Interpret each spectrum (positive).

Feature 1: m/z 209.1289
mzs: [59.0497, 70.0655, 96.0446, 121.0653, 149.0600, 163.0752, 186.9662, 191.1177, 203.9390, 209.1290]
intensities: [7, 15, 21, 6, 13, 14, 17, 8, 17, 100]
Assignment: Composition C11H17N2O2+; not identified further. Estimated probability 0.94. tR 1.2 min.
Assigned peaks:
m/z 209.1290 C11H17N2O2+ (precursor)
m/z 191.1177 C11H15N2O+
m/z 163.0752 C10H11O2+
m/z 149.0600 C9H9O2+
m/z 121.0653 C8H9O+
m/z 96.0446 C5H6NO+
m/z 70.0655 C4H8N+
m/z 59.0497 C3H7O+

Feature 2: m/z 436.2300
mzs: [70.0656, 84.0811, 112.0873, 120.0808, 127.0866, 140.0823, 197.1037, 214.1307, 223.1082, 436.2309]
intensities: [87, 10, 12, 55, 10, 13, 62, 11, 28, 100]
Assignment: C19H30N7O5+; most likely C19H29N7O5 as [M+H]+. No structure assigned. Likely class: Polypeptides. Estimated probability 0.99. tR 2.1 min.
Assigned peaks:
m/z 436.2309 C19H30N7O5+ (precursor)
m/z 223.1082 C11H15N2O3+
m/z 214.1307 C8H16N5O2+
m/z 197.1037 C8H13N4O2+
m/z 140.0823 C6H10N3O+
m/z 127.0866 C6H11N2O+
m/z 120.0808 C8H10N+
m/z 112.0873 C5H10N3+
m/z 84.0811 C5H10N+
m/z 70.0656 C4H8N+

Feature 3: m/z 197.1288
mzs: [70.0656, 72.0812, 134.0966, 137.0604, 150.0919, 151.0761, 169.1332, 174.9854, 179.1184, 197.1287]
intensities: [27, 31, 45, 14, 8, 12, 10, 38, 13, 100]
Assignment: Composition C10H17N2O2+; not identified further. Estimated probability 0.99. tR 1.4 min.
Assigned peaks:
m/z 197.1287 C10H17N2O2+ (precursor)
m/z 179.1184 C10H15N2O+
m/z 169.1332 C9H17N2O+
m/z 151.0761 C9H11O2+
m/z 150.0919 C9H12NO+
m/z 137.0604 C8H9O2+
m/z 134.0966 C9H12N+
m/z 72.0812 C4H10N+
m/z 70.0656 C4H8N+

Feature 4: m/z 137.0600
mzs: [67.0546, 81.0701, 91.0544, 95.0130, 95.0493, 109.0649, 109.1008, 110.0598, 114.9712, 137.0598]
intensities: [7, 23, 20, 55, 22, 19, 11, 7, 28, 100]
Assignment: Composition C8H9O2+; not identified further. Estimated probability 1.00. tR 1.4 min.
Assigned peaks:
m/z 137.0598 C8H9O2+ (precursor)
m/z 109.0649 C7H9O+
m/z 95.0493 C6H7O+
m/z 95.0130 C5H3O2+
m/z 91.0544 C7H7+
m/z 81.0701 C6H9+
m/z 67.0546 C5H7+

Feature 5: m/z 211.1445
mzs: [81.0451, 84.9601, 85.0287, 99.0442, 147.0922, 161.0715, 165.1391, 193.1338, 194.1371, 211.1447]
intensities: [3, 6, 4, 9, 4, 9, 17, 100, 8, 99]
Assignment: C11H19N2O2+; most likely C11H18N2O2 as [M+H]+. No structure assigned. Estimated probability 0.94. tR 2.0 min.
Assigned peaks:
m/z 211.1447 C11H19N2O2+ (precursor)
m/z 193.1338 C11H17N2O+
m/z 165.1391 C10H17N2+
m/z 99.0442 C5H7O2+
Ranked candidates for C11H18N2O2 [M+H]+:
8-(1H-imidazol-5-yl)octanoic acid, O=C(O)CCCCCCCc1cnc[nH]1 (0.49)
other (0.51)

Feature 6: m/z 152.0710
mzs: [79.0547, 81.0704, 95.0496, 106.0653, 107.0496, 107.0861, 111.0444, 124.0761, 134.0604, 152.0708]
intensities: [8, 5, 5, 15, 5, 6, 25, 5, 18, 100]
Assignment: Composition C8H10NO2+; not identified further. Estimated probability 0.99. tR 1.3 min.
Assigned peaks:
m/z 152.0708 C8H10NO2+ (precursor)
m/z 134.0604 C8H8NO+
m/z 124.0761 C7H10NO+
m/z 111.0444 C6H7O2+
m/z 107.0496 C7H7O+
m/z 106.0653 C7H8N+
m/z 95.0496 C6H7O+
m/z 81.0704 C6H9+
m/z 79.0547 C6H7+

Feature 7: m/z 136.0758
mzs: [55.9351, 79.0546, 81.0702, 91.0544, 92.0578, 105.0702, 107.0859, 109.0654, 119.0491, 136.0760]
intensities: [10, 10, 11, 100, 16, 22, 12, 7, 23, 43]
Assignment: Composition C8H10NO+; not identified further. Estimated probability 1.00. tR 1.9 min.
Assigned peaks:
m/z 136.0760 C8H10NO+ (precursor)
m/z 119.0491 C8H7O+
m/z 109.0654 C7H9O+
m/z 91.0544 C7H7+
m/z 81.0702 C6H9+
m/z 79.0546 C6H7+

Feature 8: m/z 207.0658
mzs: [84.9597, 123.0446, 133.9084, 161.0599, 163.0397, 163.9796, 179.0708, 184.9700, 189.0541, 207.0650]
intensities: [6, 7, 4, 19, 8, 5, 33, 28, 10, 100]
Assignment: Composition C11H11O4+; not identified further. Estimated probability 0.98. tR 1.4 min.
Assigned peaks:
m/z 207.0650 C11H11O4+ (precursor)
m/z 189.0541 C11H9O3+
m/z 179.0708 C10H11O3+
m/z 163.0397 C9H7O3+
m/z 161.0599 C10H9O2+
m/z 123.0446 C7H7O2+

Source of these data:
Organism: Homo sapiens
Instrument: Q Exactive
Study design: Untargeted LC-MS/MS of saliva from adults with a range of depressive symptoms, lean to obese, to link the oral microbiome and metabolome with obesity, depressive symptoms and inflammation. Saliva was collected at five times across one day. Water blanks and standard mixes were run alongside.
Time: 12:00 h
Extract: 80% methanol
Material: saliva
Project: SEED - Saliva Dataset
